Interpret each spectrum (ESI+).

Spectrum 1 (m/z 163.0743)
105.0338 = 25.93 C7H5O+ (loss of C3H6O)
119.0500 = 7.12 C8H7O+ (loss of C2H4O)
131.0498 = 8.26 C9H7O+ (loss of CH4O)
140.8540 = 3.70
163.0763 = 100.00 C10H11O2+ (precursor)
ID: Likely formula C10H10O2 ([M+H]+, ion C10H11O2+). RT 4.0 min.
Structure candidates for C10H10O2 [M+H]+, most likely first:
- 0.28 Benzoylacetone, CC(=O)CC(=O)c1ccccc1
- 0.06 Allyl benzoate, C=CCOC(=O)c1ccccc1
- 0.66 other

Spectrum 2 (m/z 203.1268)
83.0867 = 4.56 C6H11+ (loss of C4H8O4)
84.0958 = 1.87
93.0720 = 1.87
95.0496 = 2.00 C6H7O+ (loss of C4H12O3)
111.0808 = 6.49 C7H11O+ (loss of C3H8O3)
112.0990 = 2.97
115.1152 = 2.49
121.0616 = 2.28
129.0894 = 2.00 C7H13O2+ (loss of C3H6O2)
139.0516 = 2.00
139.0749 = 19.97 C8H11O2+ (loss of C2H8O2)
139.1078 = 2.21
139.1290 = 1.87
140.0796 = 2.83
155.1038 = 2.21
156.1099 = 1.87
157.0169 = 1.87
157.0862 = 3.32 C8H13O3+ (loss of C2H6O)
157.1215 = 9.40 C9H17O2+ (loss of CH2O2)
158.0875 = 5.94
158.1270 = 2.14
159.0824 = 1.93
159.1125 = 2.49
175.0960 = 9.26 C8H15O4+ (loss of C2H4)
183.0838 = 2.63
185.1164 = 9.12 C10H17O3+ (loss of H2O)
193.0955 = 2.21
203.1272 = 100.00 C10H19O4+ (precursor)
ID: Likely formula C10H18O4 ([M+H]+, ion C10H19O4+). RT 3.9 min.
Structure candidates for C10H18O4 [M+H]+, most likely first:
- 0.15 8-ethoxy-8-oxooctanoic acid, CCOC(=O)CCCCCCC(=O)O
- 0.85 other

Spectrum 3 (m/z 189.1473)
79.0585 = 3.89
81.1061 = 4.16
83.0863 = 8.06 C6H11+ (loss of C4H10O3)
85.0666 = 3.22
97.1015 = 32.89 C7H13+ (loss of C3H8O3)
99.8609 = 3.76
101.0608 = 3.22
107.0857 = 11.81 C8H11+ (loss of C2H10O3)
109.9233 = 2.82
125.0959 = 100.00 C8H13O+ (loss of C2H8O2)
125.1359 = 2.82
126.0755 = 3.89
126.0973 = 7.25
126.1157 = 3.89
131.1272 = 4.29
143.0605 = 2.95
143.1068 = 90.33 C8H15O2+ (loss of C2H6O)
144.0005 = 2.95
144.1104 = 24.16
144.1535 = 2.95
145.1163 = 3.49
147.0466 = 4.70
155.1039 = 2.95
160.0308 = 3.49
161.1159 = 4.43 C8H17O3+ (loss of C2H4)
171.1072 = 4.97
171.1390 = 22.14 C10H19O2+ (loss of H2O)
189.1467 = 22.41 C10H21O3+ (precursor)
ID: Likely formula C10H20O3 ([M+H]+, ion C10H21O3+). RT 4.0 min.
Structure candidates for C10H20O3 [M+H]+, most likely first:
- 0.44 ethyl 8-hydroxyoctanoate, CCOC(=O)CCCCCCCO
- 0.03 r-ethyl-3-hydroxyoctanoate, CCCCCC(O)CC(=O)OCC
- 0.53 other

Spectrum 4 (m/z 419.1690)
107.0462 = 10.33
137.0578 = 10.33
159.0797 = 18.99 C11H11O+
167.0731 = 14.66
181.0511 = 10.33 C9H9O4+
187.0755 = 11.66 C12H11O2+
204.0725 = 12.00
205.0852 = 15.33 C12H13O3+
217.0859 = 10.33 C13H13O3+
219.1017 = 16.66 C13H15O3+
229.0941 = 10.33 C7H17O8+ (loss of C15H10)
233.0790 = 11.33 C13H13O4+ (loss of C9H14O4)
235.0899 = 18.33
237.1146 = 10.67 C13H17O4+ (loss of C9H10O4)
247.0949 = 16.00 C14H15O4+ (loss of C8H12O4)
249.1105 = 100.00 C14H17O4+ (loss of C8H10O4)
263.1079 = 11.66
266.1012 = 12.67
291.0980 = 10.33
295.1383 = 10.33
297.1157 = 11.00 C18H17O4+ (loss of C4H10O4)
330.1145 = 14.00
330.1685 = 15.66
340.1328 = 16.00
343.1174 = 15.33 C19H19O6+ (loss of C3H8O2)
383.1522 = 17.00 C22H23O6+ (loss of 2 H2O)
388.1639 = 11.00
401.1536 = 17.00
ID: Composition C22H27O8+; not identified further. RT 2.7 min.
Structure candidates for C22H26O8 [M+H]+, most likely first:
- 0.25 syringaresinol, COc1cc(C2OCC3C(c4cc(OC)c(O)c(OC)c4)OCC23)cc(OC)c1O
- 0.75 other

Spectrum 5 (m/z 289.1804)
81.0666 = 8.02
91.0510 = 8.52
95.0864 = 8.27 C7H11+ (loss of C11H14O3)
105.0714 = 7.52 C8H9+ (loss of C10H16O3)
107.0855 = 6.77 C8H11+ (loss of C10H14O3)
109.1009 = 8.52 C8H13+ (loss of C10H12O3)
109.1250 = 7.02
110.1070 = 8.52
111.0795 = 12.28 C7H11O+ (loss of C11H14O2)
111.1187 = 11.28 C8H15+ (loss of C10H10O3)
121.1010 = 12.28 C9H13+ (loss of C9H12O3)
123.1190 = 8.52
125.0957 = 7.52 C8H13O+ (loss of C10H12O2)
127.1106 = 8.02 C8H15O+ (loss of C10H10O2)
135.1142 = 7.27
147.1154 = 7.77 C11H15+ (loss of C7H10O3)
161.0956 = 7.77 C11H13O+ (loss of C7H12O2)
163.0758 = 8.02 C10H11O2+ (loss of C8H14O)
177.1957 = 8.02
189.1635 = 20.30 C14H21+ (loss of C4H4O3)
202.0864 = 7.52
235.1956 = 10.28
253.1960 = 10.03
271.0491 = 7.02
271.1709 = 100.00 C18H23O2+ (loss of H2O)
272.1779 = 20.80
273.1699 = 12.03
289.1813 = 16.54 C18H25O3+ (precursor)
ID: Ion formula probably C18H25O3+. RT 4.5 min.

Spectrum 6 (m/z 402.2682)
89.0593 = 3.97
103.0756 = 15.06 C5H11O2+
104.0796 = 3.01
111.1081 = 2.79
113.0710 = 2.87
133.0863 = 11.76 C6H13O3+
143.1056 = 2.87
147.1009 = 13.44 C7H15O3+
156.0775 = 2.50
165.0883 = 3.09
177.1115 = 8.15 C8H17O4+
178.1175 = 2.65
191.1277 = 7.35 C9H19O4+
203.1096 = 2.42
211.1387 = 2.72
239.1399 = 2.87
308.1006 = 2.79
315.1526 = 2.50
317.1461 = 3.16
367.2282 = 3.09
369.2341 = 3.16
383.1777 = 2.57
385.1478 = 2.57
385.2019 = 4.56
385.2425 = 100.00 C17H37O9+ (loss of NH3)
386.2447 = 17.26
387.2523 = 2.57
402.2679 = 54.39 C17H40NO9+ (precursor)
ID: Likely formula C17H36O9 ([M+NH4]+, ion C17H40NO9+). RT 2.8 min.
Structure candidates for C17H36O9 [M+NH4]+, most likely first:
- 0.53 COCCOCCOCCOCCOCCOCCOCCOCCO
- 0.47 other

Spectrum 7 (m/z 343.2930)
107.0827 = 2.46
108.9298 = 1.84
122.0609 = 2.53
125.1004 = 2.46
139.1129 = 1.98
163.0728 = 4.10
182.1288 = 2.19
183.1754 = 3.21
184.0744 = 2.73
184.1771 = 2.12
191.1086 = 2.39
193.1263 = 2.19
201.0746 = 2.25
202.9994 = 2.25
227.1307 = 2.32
239.0882 = 2.12
240.2320 = 100.00 C15H30NO+ (loss of C4H9NO2)
241.2344 = 23.08
242.2327 = 3.96
260.1388 = 2.46
264.2114 = 1.98
281.1151 = 2.05
309.2350 = 2.12
314.1501 = 2.25
325.1912 = 2.19
333.1035 = 2.05
341.1938 = 2.32
343.2924 = 16.94 C19H39N2O3+ (precursor)
ID: Composition C19H39N2O3+; not identified further. RT 4.7 min.

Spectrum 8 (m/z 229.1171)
84.0457 = 24.05 C4H6NO+ (loss of C6H11NO3)
114.0899 = 7.25 C6H12NO+ (loss of C4H5NO3)
116.0703 = 11.45 C5H10NO2+ (loss of C5H7NO2)
117.9595 = 5.34
118.0868 = 56.49 C5H12NO2+ (loss of C5H5NO2)
118.1304 = 7.25
119.0860 = 14.88 C9H11+ (loss of CH6N2O4)
129.0444 = 10.69 C8H5N2+ (loss of C2H12O4)
138.0741 = 9.16
138.0936 = 11.45
149.0603 = 14.12 C9H9O2+ (loss of CH8N2O2)
150.0637 = 4.58
151.0754 = 7.25 C9H11O2+ (loss of CH6N2O2)
154.0937 = 11.45
165.0246 = 8.78
183.0920 = 12.21
183.1124 = 85.89 C9H15N2O2+ (loss of CH2O2)
184.0716 = 10.30
184.0945 = 12.98
188.1494 = 4.20
193.0487 = 3.82
203.0928 = 8.01
211.1057 = 8.78 C10H15N2O3+ (loss of H2O)
211.1316 = 10.30
212.1021 = 10.69
219.1376 = 11.07
229.1181 = 100.00 C10H17N2O4+ (precursor)
ID: Likely formula C10H16N2O4 ([M+H]+, ion C10H17N2O4+). Class: Carboxylic acids and derivatives. RT 1.4 min.
Structure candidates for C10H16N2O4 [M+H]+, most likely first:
- 0.43 Pyroglutamylvaline, CC(C)C(NC(=O)C1CCC(=O)N1)C(=O)O
- 0.57 other

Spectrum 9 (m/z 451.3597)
83.0861 = 10.31 C6H11+
85.1021 = 9.09 C6H13+
89.0595 = 36.89
91.0818 = 6.12
111.0999 = 7.52
111.1176 = 9.27 C8H15+
113.1311 = 7.69 C8H17+
133.0861 = 72.22
134.0911 = 12.59
151.0975 = 11.71 C6H15O4+
169.1966 = 10.84 C12H25+
177.1118 = 33.57
195.1260 = 16.09
213.2218 = 15.91 C14H29O+
214.2211 = 9.09
221.1385 = 9.09
222.1431 = 9.61
229.1851 = 6.12
239.1503 = 16.43 C10H23O6+
257.2444 = 31.30
258.2482 = 7.34
283.1735 = 33.03 C12H27O7+ (loss of C12H24)
284.1716 = 8.74
301.2751 = 9.44 C18H37O3+ (loss of C6H14O4)
302.2757 = 6.12
407.3520 = 8.04
408.3413 = 8.74
451.3617 = 100.00 C24H51O7+ (precursor)
ID: Likely formula C24H50O7 ([M+H]+, ion C24H51O7+). Class: Organooxygen compounds. RT 6.7 min.
Structure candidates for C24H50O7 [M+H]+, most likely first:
- 0.46 Hexaethylene glycol monododecyl ether, CCCCCCCCCCCCOCCOCCOCCOCCOCCOCCO
- 0.54 other

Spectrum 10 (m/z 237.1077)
95.0486 = 8.77
107.0875 = 4.51 C8H11+ (loss of C3H7NaO4)
109.1020 = 6.02 C8H13+ (loss of C3H5NaO4)
113.0612 = 14.04 C6H9O2+ (loss of C5H9NaO2)
121.1032 = 10.03 C9H13+ (loss of C2H5NaO4)
133.0427 = 1.50
137.0928 = 4.76 C7H14NaO+ (loss of C4H4O3)
147.1116 = 3.76
161.0576 = 7.27 C8H10NaO2+ (loss of C3H8O2)
161.0955 = 5.76
163.0731 = 4.01 C8H12NaO2+ (loss of C3H6O2)
181.1246 = 6.77
193.1175 = 7.52
211.0993 = 7.27
219.1166 = 8.02
219.1431 = 4.01
220.0993 = 4.76
220.1259 = 5.01
221.1020 = 7.52
237.1094 = 100.00 C11H18NaO4+ (precursor)
ID: Composition C11H18NaO4+; not identified further. Another ion of the same compound would help confirm this. RT 3.8 min.

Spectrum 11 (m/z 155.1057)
81.0378 = 4.05
85.0302 = 8.37 C4H5O2+ (loss of C5H10)
85.0647 = 3.66 C5H9O+ (loss of C4H6O)
87.0432 = 5.62 C4H7O2+ (loss of C5H8)
91.0551 = 4.71 C7H7+ (loss of C2H8O2)
92.0574 = 3.79
93.0692 = 18.43 C7H9+ (loss of C2H6O2)
95.0544 = 4.05
95.0855 = 56.20 C7H11+ (loss of C2H4O2)
96.0796 = 4.97
97.0765 = 4.44
99.0402 = 5.23
99.0820 = 10.59 C6H11O+ (loss of C3H4O)
100.0500 = 3.66
101.0589 = 8.37 C5H9O2+ (loss of C4H6)
109.1022 = 26.66 C8H13+ (loss of CH2O2)
110.1025 = 4.05
111.0787 = 5.88 C7H11O+ (loss of C2H4O)
113.0626 = 14.51
119.0498 = 3.92
119.0848 = 27.32 C9H11+ (loss of 2 H2O)
127.1119 = 6.01 C8H15O+ (loss of CO)
128.1207 = 4.44
137.0602 = 4.05
137.0970 = 25.61 C9H13O+ (loss of H2O)
137.1290 = 3.66
138.0994 = 4.32
155.1055 = 100.00 C9H15O2+ (precursor)
ID: Composition C9H15O2+; not identified further. Class: Lactones. RT 3.5 min.

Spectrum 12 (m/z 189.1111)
83.0849 = 1.70 C6H11+ (loss of C3H6O4)
93.0651 = 0.53
97.1010 = 8.11 C7H13+ (loss of C2H4O4)
98.0968 = 0.59
99.0799 = 1.21
105.0681 = 0.57
107.0869 = 3.13 C8H11+ (loss of CH6O4)
108.0903 = 0.55
111.0857 = 0.93
125.0964 = 18.73 C8H13O+ (loss of CH2O2 + H2O)
126.0993 = 1.08
129.9394 = 0.53
135.0784 = 1.54
143.0832 = 0.51
143.1060 = 3.16 C8H15O2+ (loss of CH2O2)
144.1103 = 0.60
153.0894 = 2.16 C9H13O2+ (loss of 2 H2O)
170.0871 = 0.66
171.1016 = 11.33 C9H15O3+ (loss of H2O)
171.1718 = 0.68
171.2031 = 0.75
172.1046 = 1.06
173.1097 = 0.99
189.1120 = 100.00 C9H17O4+ (precursor)
ID: Neutral formula C9H16O4 ([M+H]+); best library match Azelaic acid, SMILES C(CCCCC(=O)O)CCC(=O)O. Shorthand FA 9:1;O2. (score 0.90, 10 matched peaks). RT 3.1 min.

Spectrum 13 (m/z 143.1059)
83.0762 = 17.27
97.1011 = 76.81 C7H13+ (loss of CH2O2)
98.1053 = 24.55
101.0904 = 4.09
103.0460 = 8.18
107.0861 = 22.73 C8H11+ (loss of 2 H2O)
109.1020 = 10.46
125.0599 = 15.45
125.0967 = 100.00 C8H13O+ (loss of H2O)
125.1669 = 15.00
126.1021 = 9.55
143.1048 = 28.17
ID: Likely formula C8H14O2 ([M+H]+, ion C8H15O2+). RT 2.7 min.
Structure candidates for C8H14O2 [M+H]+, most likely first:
- 0.09 gamma-Octanolactone, CCCCC1CCC(=O)O1
- 0.04 3,6-Octanedione, CCC(=O)CCC(=O)CC
- 0.04 6-methylheptane-2,5-dione, CC(=O)CCC(=O)C(C)C
- 0.03 3-methylheptane-2,6-dione, CC(=O)CCC(C)C(C)=O
- 0.03 2,5-Octanedione, CCCC(=O)CCC(C)=O
- 0.77 other

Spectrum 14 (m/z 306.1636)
83.9936 = 5.32
86.0979 = 10.27 C5H12N+
102.0561 = 30.47 C4H8NO2+
106.0494 = 5.69 C3H8NO3+
113.0596 = 26.25 C6H9O2+ (loss of C6H15N3O4)
129.0662 = 9.54 C5H9N2O2+ (loss of C7H15NO4)
132.0637 = 7.34 C5H10NO3+ (loss of C7H14N2O3)
132.1024 = 18.71 C6H14NO2+ (loss of C6H10N2O4)
133.1158 = 7.34
147.0761 = 44.58 C5H11N2O3+ (loss of C7H13NO3)
151.0874 = 5.51 C8H11N2O+ (loss of C4H13NO5)
165.0500 = 5.32 C4H9N2O5+ (loss of C8H15NO)
169.1171 = 5.32
174.1021 = 6.97 C10H12N3+ (loss of C2H12O6)
174.1366 = 6.05
175.0705 = 100.00 C6H11N2O4+ (loss of C6H13NO2)
177.0790 = 5.51
183.0919 = 5.69
183.1114 = 6.97 C9H15N2O2+ (loss of C3H9NO4)
201.1236 = 8.07 C9H17N2O3+ (loss of C3H7NO3)
219.1316 = 37.62 C9H19N2O4+ (loss of C3H5NO2)
229.1193 = 7.34 C10H17N2O4+ (loss of C2H7NO2)
270.1436 = 12.48 C12H20N3O4+ (loss of 2 H2O)
288.0078 = 5.51
288.1159 = 9.91
288.1533 = 14.12 C12H22N3O5+ (loss of H2O)
290.1104 = 6.60
306.1663 = 59.47 C12H24N3O6+ (precursor)
ID: Likely formula C12H23N3O6 ([M+H]+, ion C12H24N3O6+). RT 0.9 min.
Structure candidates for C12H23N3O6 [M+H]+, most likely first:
- 0.30 Ser-Ser-Leu, CC(C)CC(NC(=O)C(CO)NC(=O)C(N)CO)C(=O)O
- 0.11 Ser-Ser-Ile, CCC(C)C(NC(=O)C(CO)NC(=O)C(N)CO)C(=O)O
- 0.59 other

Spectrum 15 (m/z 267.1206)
158.9917 = 2.13
159.0797 = 8.47 C11H11O+ (loss of C3H8O4)
159.1027 = 2.27
161.0940 = 3.47
167.0735 = 2.47
170.0739 = 3.13
173.0632 = 3.00
178.0872 = 2.20
187.0736 = 13.13 C12H11O2+ (loss of C2H8O3)
189.0551 = 3.20
192.0754 = 2.20
193.0886 = 2.33
204.0773 = 6.40
206.0975 = 2.53
216.0855 = 3.00
218.0858 = 3.07
219.0997 = 4.73 C13H15O3+ (loss of CH4O2)
221.0751 = 2.53
221.1130 = 2.53
231.0982 = 4.33
232.0968 = 3.47
234.0894 = 2.73
237.1133 = 2.53
249.1112 = 100.00 C14H17O4+ (loss of H2O)
249.1789 = 3.47
250.1149 = 15.06
265.1338 = 2.53
267.1206 = 3.60 C14H19O5+ (precursor)
ID: Likely formula C14H18O5 ([M+H]+, ion C14H19O5+). RT 2.7 min.

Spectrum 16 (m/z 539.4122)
89.0595 = 51.76 C4H9O2+
97.1032 = 6.62
99.1187 = 7.04 C7H15+
118.1022 = 6.83
125.0935 = 6.62
133.0852 = 92.33 C6H13O3+
135.1135 = 7.04
161.1149 = 12.21
169.1955 = 8.28 C12H25+
175.1034 = 11.80
177.1116 = 65.62 C8H17O4+
213.2205 = 20.70 C14H29O+
221.1349 = 22.36 C17H17+
239.1489 = 12.63 C10H23O6+
257.2470 = 47.83 C16H33O2+
283.1783 = 11.80 C12H27O7+
299.2539 = 8.49
301.2732 = 29.81 C18H37O3+
302.2813 = 7.24
309.1867 = 10.35
327.2023 = 18.02 C14H31O8+
328.2081 = 7.04
349.2723 = 8.49
371.2254 = 25.27 C16H35O9+ (loss of C12H24)
372.2301 = 10.35
489.7755 = 8.28
496.4105 = 6.83
539.4159 = 100.00 C28H59O9+ (precursor)
ID: Likely formula C28H58O9 ([M+H]+, ion C28H59O9+). RT 6.6 min.
Structure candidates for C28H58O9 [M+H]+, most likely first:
- 0.50 Octaethylene glycol monododecyl ether, CCCCCCCCCCCCOCCOCCOCCOCCOCCOCCOCCOCCO
- 0.50 other

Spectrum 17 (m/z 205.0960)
113.0964 = 1.24
118.0649 = 2.61
130.0633 = 1.21
132.0799 = 1.46
142.0657 = 1.95
144.0793 = 3.49
145.9594 = 1.18
146.0597 = 30.20 C9H8NO+ (loss of C2H5NO)
147.0631 = 2.97
149.0966 = 1.02
159.0907 = 5.94 C10H11N2+ (loss of CH2O2)
170.0606 = 3.57
188.0140 = 1.04
188.0699 = 100.00 C11H10NO2+ (loss of NH3)
189.0729 = 16.30
190.0750 = 2.34
205.0960 = 30.91 C11H13N2O2+ (precursor)
ID: Composition C11H13N2O2+; not identified further. RT 1.2 min.

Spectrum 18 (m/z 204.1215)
81.0684 = 7.20 C6H9+ (loss of C3H9NO4)
95.0856 = 11.51 C7H11+ (loss of C2H7NO4)
96.0883 = 7.92
105.0694 = 19.07 C8H9+ (loss of CH9NO4)
106.0515 = 10.43
110.0737 = 10.79
111.0831 = 8.63
113.0584 = 6.48 C6H9O2+ (loss of C3H9NO2)
114.8996 = 4.32
119.0868 = 8.99
123.0796 = 22.66 C8H11O+ (loss of CH7NO3)
125.1003 = 12.23
126.1001 = 10.79
141.0921 = 12.59 C8H13O2+ (loss of CH5NO2)
149.0822 = 10.79 C6H13O4+ (loss of C3H5N)
151.0778 = 7.20
159.1000 = 10.43 C8H15O3+ (loss of CH3NO)
169.0852 = 27.34 C9H13O3+ (loss of H2O + NH3)
177.1269 = 8.63
187.0964 = 100.00 C9H15O4+ (loss of NH3)
188.1019 = 15.11
ID: Likely formula C9H14O4 ([M+NH4]+, ion C9H18NO4+). RT 2.4 min.
Structure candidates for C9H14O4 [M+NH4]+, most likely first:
- 0.12 5-(2-Methylpropyl)tetrahydro-2-oxo-3-furancarboxylic acid, CC(C)CC1CC(C(=O)O)C(=O)O1
- 0.05 5-Butyltetrahydro-2-oxo-3-furancarboxylic acid, CCCCC1CC(C(=O)O)C(=O)O1
- 0.03 3-(Carboxymethyl)-2,2-dimethylcyclobutanecarboxylic acid, CC1(C)C(CC(=O)O)CC1C(=O)O
- 0.03 4-butyl-5-oxooxolane-2-carboxylic acid, CCCCC1CC(C(=O)O)OC1=O
- 0.77 other

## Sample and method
Source: Homo sapiens
Acquired on: maXis
Preparation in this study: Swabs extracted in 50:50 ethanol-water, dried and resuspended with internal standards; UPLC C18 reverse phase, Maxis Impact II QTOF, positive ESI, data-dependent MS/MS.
This injection: clinical group: healthy; time: Week 3; method: reverse phase C18, positive ESI, Maxis Impact II; material: skin swab, upper back
Study: Lululemon clothes study
MassIVE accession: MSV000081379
